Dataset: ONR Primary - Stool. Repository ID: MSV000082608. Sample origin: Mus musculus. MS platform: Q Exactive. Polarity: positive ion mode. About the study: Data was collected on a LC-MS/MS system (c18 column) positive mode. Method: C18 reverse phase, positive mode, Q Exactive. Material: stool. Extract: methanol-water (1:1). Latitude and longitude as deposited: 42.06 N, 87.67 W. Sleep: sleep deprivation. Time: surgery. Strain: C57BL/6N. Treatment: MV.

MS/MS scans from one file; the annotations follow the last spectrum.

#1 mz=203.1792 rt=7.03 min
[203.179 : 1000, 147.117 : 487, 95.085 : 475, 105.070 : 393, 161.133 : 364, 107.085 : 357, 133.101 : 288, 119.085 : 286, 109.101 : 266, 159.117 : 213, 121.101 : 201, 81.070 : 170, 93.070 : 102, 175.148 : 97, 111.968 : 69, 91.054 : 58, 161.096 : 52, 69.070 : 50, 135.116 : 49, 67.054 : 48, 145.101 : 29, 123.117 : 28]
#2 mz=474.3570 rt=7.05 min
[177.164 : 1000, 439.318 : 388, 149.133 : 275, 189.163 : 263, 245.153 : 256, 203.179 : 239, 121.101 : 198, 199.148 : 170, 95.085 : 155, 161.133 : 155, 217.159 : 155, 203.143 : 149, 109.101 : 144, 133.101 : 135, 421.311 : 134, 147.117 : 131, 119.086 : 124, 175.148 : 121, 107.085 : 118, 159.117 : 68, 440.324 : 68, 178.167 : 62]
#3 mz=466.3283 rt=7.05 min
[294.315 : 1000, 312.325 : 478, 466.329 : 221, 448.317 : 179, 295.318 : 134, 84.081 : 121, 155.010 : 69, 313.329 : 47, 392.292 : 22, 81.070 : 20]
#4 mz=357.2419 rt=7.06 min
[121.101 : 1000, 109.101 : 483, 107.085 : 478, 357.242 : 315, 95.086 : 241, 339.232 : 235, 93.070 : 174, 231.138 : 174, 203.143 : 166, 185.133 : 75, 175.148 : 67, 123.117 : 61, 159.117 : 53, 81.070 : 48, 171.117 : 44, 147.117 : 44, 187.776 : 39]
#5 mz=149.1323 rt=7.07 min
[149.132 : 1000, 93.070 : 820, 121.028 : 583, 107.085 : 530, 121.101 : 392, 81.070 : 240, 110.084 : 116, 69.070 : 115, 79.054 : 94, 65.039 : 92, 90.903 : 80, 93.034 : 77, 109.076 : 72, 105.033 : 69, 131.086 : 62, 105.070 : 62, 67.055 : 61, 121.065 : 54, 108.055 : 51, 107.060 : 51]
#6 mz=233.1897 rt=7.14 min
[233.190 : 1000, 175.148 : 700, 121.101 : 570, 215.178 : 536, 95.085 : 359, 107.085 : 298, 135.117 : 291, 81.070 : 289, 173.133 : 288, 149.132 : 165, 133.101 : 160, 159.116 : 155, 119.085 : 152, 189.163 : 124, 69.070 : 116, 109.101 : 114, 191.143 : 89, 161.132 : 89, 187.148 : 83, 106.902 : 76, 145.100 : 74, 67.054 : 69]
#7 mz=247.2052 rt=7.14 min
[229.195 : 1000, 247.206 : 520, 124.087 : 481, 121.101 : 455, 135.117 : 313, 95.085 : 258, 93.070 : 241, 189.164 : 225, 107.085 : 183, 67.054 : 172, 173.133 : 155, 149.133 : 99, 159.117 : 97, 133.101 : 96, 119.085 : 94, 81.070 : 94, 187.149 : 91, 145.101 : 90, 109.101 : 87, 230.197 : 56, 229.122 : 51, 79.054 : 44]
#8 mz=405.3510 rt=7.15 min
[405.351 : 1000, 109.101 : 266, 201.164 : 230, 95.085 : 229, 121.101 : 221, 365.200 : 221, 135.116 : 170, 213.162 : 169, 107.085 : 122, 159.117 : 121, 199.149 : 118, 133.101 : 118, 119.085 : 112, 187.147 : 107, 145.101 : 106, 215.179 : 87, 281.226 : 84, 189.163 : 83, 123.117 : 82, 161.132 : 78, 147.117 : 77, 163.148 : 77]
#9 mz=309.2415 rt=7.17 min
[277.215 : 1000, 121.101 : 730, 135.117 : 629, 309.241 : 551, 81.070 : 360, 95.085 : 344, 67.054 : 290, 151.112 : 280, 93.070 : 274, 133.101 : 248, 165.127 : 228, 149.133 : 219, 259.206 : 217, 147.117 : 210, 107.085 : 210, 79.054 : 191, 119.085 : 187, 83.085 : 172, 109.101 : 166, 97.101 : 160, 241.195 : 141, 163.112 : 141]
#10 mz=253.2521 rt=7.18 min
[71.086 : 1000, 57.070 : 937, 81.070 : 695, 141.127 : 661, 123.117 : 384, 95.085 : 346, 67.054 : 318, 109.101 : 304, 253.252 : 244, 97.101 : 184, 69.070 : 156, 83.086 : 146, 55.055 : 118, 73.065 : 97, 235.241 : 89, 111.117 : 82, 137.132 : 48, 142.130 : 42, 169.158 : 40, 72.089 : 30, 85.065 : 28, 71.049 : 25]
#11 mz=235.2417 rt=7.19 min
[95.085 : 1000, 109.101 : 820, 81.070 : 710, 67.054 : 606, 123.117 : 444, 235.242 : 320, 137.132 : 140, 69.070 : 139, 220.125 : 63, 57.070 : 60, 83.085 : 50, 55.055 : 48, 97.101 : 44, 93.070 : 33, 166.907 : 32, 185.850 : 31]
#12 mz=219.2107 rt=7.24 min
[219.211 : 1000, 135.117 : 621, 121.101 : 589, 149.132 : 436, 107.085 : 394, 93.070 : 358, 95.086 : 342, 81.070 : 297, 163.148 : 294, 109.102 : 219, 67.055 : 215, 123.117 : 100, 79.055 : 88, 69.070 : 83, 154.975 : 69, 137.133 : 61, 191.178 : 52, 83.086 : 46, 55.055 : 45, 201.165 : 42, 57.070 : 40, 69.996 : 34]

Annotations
1 (203.1792): Ion formula C15H23+; adduct and structure open.
Annotated peaks: 67.054 = C5H7+; 69.070 = C5H9+; 81.070 = C6H9+; 91.054 = C7H7+; 93.070 = C7H9+; 95.085 = C7H11+; 105.070 = C8H9+ loss of C7H14; 107.085 = C8H11+ loss of C7H12; 109.101 = C8H13+ loss of C7H10; 119.085 = C9H11+ loss of C6H12; 121.101 = C9H13+ loss of C6H10; 123.117 = C9H15+ loss of C6H8; 133.101 = C10H13+ loss of C5H10; 135.116 = C10H15+ loss of C5H8; 145.101 = C11H13+ loss of C4H10; 147.117 = C11H15+ loss of C4H8; 159.117 = C12H15+ loss of C3H8; 161.133 = C12H17+ loss of C3H6; 175.148 = C13H19+ loss of C2H4; 203.179 = C15H23+ (precursor)
2 (474.3570): C29H48NO4+; most likely C29H44O4 as [M+NH4]+. No structure assigned.
Chance of each structure for C29H44O4 [M+NH4]+: CC(C)=CCCC1=C2C(CC3(C)C2CC(O)C2C4(C)CCC(O)C(C)C4CCC23C)OC1=O (18%); CC12CCC(C(=O)O)CC1C1=CC(=O)C3C4(C)CCC(O)C(C)(C)C4CCC3(C)C1(C)CC2 (5%); none of these (77%)
Annotated peaks: 95.085 = C7H11+; 107.085 = C8H11+; 109.101 = C8H13+; 119.086 = C9H11+; 121.101 = C9H13+; 133.101 = C10H13+; 147.117 = C11H15+; 149.133 = C11H17+; 159.117 = C12H15+; 161.133 = C12H17+; 175.148 = C13H19+; 177.164 = C13H21+; 189.163 = C14H21+; 199.148 = C15H19+; 203.143 = C14H19O+; 203.179 = C15H23+; 217.159 = C15H21O+; 245.153 = C16H21O2+; 421.311 = C29H41O2+ loss of 2 H2O + NH3
3 (466.3283): C23H49NO6P+; most likely C23H48NO6P as [M+H]+. No structure assigned. Likely class: Glycerophospholipids.
Chance of each structure for C23H48NO6P [M+H]+: CCCCCCCCC=CCCCCCCCCNCCOP(=O)(O)OCC(O)CO (in silico) (9%); none of these (91%)
Annotated peaks: 84.081 = C5H10N+; 155.010 = C3H8O5P+; 294.315 = C20H40N+; 312.325 = C20H42NO+; 448.317 = C23H47NO5P+ loss of H2O; 466.329 = C23H49NO6P+ (precursor)
4 (357.2419): Ion formula C23H33O3+; adduct and structure open.
Annotated peaks: 81.070 = C6H9+; 93.070 = C7H9+; 95.086 = C7H11+; 107.085 = C8H11+; 109.101 = C8H13+; 121.101 = C9H13+; 123.117 = C9H15+; 147.117 = C11H15+; 159.117 = C12H15+; 171.117 = C13H15+; 175.148 = C13H19+; 185.133 = C14H17+; 203.143 = C14H19O+; 231.138 = C15H19O2+; 339.232 = C23H31O2+ loss of H2O; 357.242 = C23H33O3+ (precursor)
5 (149.1323): Ion formula C11H17+; adduct and structure open.
Annotated peaks: 65.039 = C5H5+ loss of C6H12; 67.055 = C5H7+ loss of C6H10; 69.070 = C5H9+ loss of C6H8; 79.054 = C6H7+ loss of C5H10; 81.070 = C6H9+ loss of C5H8; 93.070 = C7H9+ loss of C4H8; 105.070 = C8H9+ loss of C3H8; 107.085 = C8H11+ loss of C3H6; 121.101 = C9H13+ loss of C2H4; 149.132 = C11H17+ (precursor)
6 (233.1897): Ion formula C16H25O+; adduct and structure open.
Annotated peaks: 67.054 = C5H7+; 69.070 = C5H9+; 81.070 = C6H9+; 95.085 = C7H11+; 107.085 = C8H11+; 109.101 = C8H13+; 119.085 = C9H11+; 121.101 = C9H13+; 133.101 = C10H13+; 135.117 = C10H15+ loss of C6H10O; 145.100 = C11H13+ loss of C5H12O; 149.132 = C11H17+ loss of C5H8O; 159.116 = C12H15+ loss of C4H10O; 161.132 = C12H17+ loss of C4H8O; 173.133 = C13H17+ loss of C3H8O; 175.148 = C13H19+ loss of C3H6O; 187.148 = C14H19+ loss of C2H6O; 189.163 = C14H21+ loss of C2H4O; 191.143 = C13H19O+ loss of C3H6; 215.178 = C16H23+ loss of H2O; 233.190 = C16H25O+ (precursor)
7 (247.2052): Ion formula C17H27O+; adduct and structure open.
Chance of each structure for C17H26O [M+H]+: CC(=O)CC1(C)C2CC3(CC=C2C)C(C)CCC13 (13%); CCC=CCC=CCC=CCC=CCCC(C)=O (in silico) (3%); none of these (84%)
Annotated peaks: 67.054 = C5H7+; 79.054 = C6H7+; 81.070 = C6H9+; 93.070 = C7H9+; 95.085 = C7H11+; 107.085 = C8H11+; 109.101 = C8H13+; 119.085 = C9H11+; 121.101 = C9H13+; 133.101 = C10H13+; 135.117 = C10H15+; 145.101 = C11H13+; 149.133 = C11H17+ loss of C6H10O; 159.117 = C12H15+ loss of C5H12O; 173.133 = C13H17+ loss of C4H10O; 187.149 = C14H19+ loss of C3H8O; 189.164 = C14H21+ loss of C3H6O; 229.195 = C17H25+ loss of H2O; 247.206 = C17H27O+ (precursor)
8 (405.3510): Ion formula C30H45+; adduct and structure open.
Annotated peaks: 95.085 = C7H11+; 107.085 = C8H11+; 109.101 = C8H13+; 119.085 = C9H11+; 121.101 = C9H13+; 123.117 = C9H15+; 133.101 = C10H13+; 135.116 = C10H15+; 145.101 = C11H13+; 147.117 = C11H15+; 159.117 = C12H15+; 161.132 = C12H17+; 163.148 = C12H19+; 187.147 = C14H19+; 189.163 = C14H21+; 199.149 = C15H19+; 201.164 = C15H21+; 215.179 = C16H23+; 281.226 = C21H29+; 405.351 = C30H45+ (precursor)
9 (309.2415): Ion formula C19H33O3+; adduct and structure open. Likely class: Fatty Acyls.
Annotated peaks: 67.054 = C5H7+; 79.054 = C6H7+; 81.070 = C6H9+; 83.085 = C6H11+; 93.070 = C7H9+; 95.085 = C7H11+; 97.101 = C7H13+; 107.085 = C8H11+; 109.101 = C8H13+; 119.085 = C9H11+; 121.101 = C9H13+; 133.101 = C10H13+; 135.117 = C10H15+; 147.117 = C11H15+; 149.133 = C11H17+; 151.112 = C10H15O+; 163.112 = C11H15O+; 165.127 = C11H17O+; 241.195 = C18H25+ loss of CH8O3; 259.206 = C18H27O+ loss of CH6O2; 277.215 = C18H29O2+ loss of CH4O; 309.241 = C19H33O3+ (precursor)
10 (253.2521): Ion formula C17H33O+; adduct and structure open. Likely class: Fatty Acyls.
Annotated peaks: 55.055 = C4H7+; 57.070 = C4H9+; 67.054 = C5H7+; 69.070 = C5H9+; 71.086 = C5H11+; 73.065 = C4H9O+; 81.070 = C6H9+; 83.086 = C6H11+; 95.085 = C7H11+; 97.101 = C7H13+; 109.101 = C8H13+; 111.117 = C8H15+; 123.117 = C9H15+; 137.132 = C10H17+; 141.127 = C9H17O+; 235.241 = C17H31+ loss of H2O; 253.252 = C17H33O+ (precursor)
11 (235.2417): Ion formula C17H31+; adduct and structure open.
Chance of each structure: heptadeca-8,10-dien-7-ol, CCCCCCC=CC=CC(O)CCCCCC as [M+H-H2O]+ (9%); heptadeca-9,11-dien-8-ol, CCCCCC=CC=CC(O)CCCCCCC as [M+H-H2O]+ (9%); heptadeca-7,9-dien-6-ol, CCCCCCCC=CC=CC(O)CCCCC as [M+H-H2O]+ (9%); 3Z,6Z,9Z-Heptadecatriene, CCC=CCC=CCC=CCCCCCCC as [M+H]+ (8%); none of these (65%)
Annotated peaks: 55.055 = C4H7+; 57.070 = C4H9+; 67.054 = C5H7+; 69.070 = C5H9+; 81.070 = C6H9+; 83.085 = C6H11+; 95.085 = C7H11+; 97.101 = C7H13+; 109.101 = C8H13+; 123.117 = C9H15+; 137.132 = C10H17+ loss of C7H14; 235.242 = C17H31+ (precursor)
12 (219.2107): Ion formula C16H27+; adduct and structure open.
Annotated peaks: 55.055 = C4H7+; 57.070 = C4H9+; 67.055 = C5H7+; 69.070 = C5H9+; 79.055 = C6H7+; 81.070 = C6H9+; 83.086 = C6H11+; 93.070 = C7H9+; 95.086 = C7H11+; 107.085 = C8H11+; 109.102 = C8H13+; 121.101 = C9H13+ loss of C7H14; 123.117 = C9H15+ loss of C7H12; 135.117 = C10H15+ loss of C6H12; 137.133 = C10H17+ loss of C6H10; 149.132 = C11H17+ loss of C5H10; 163.148 = C12H19+ loss of C4H8; 219.211 = C16H27+ (precursor)
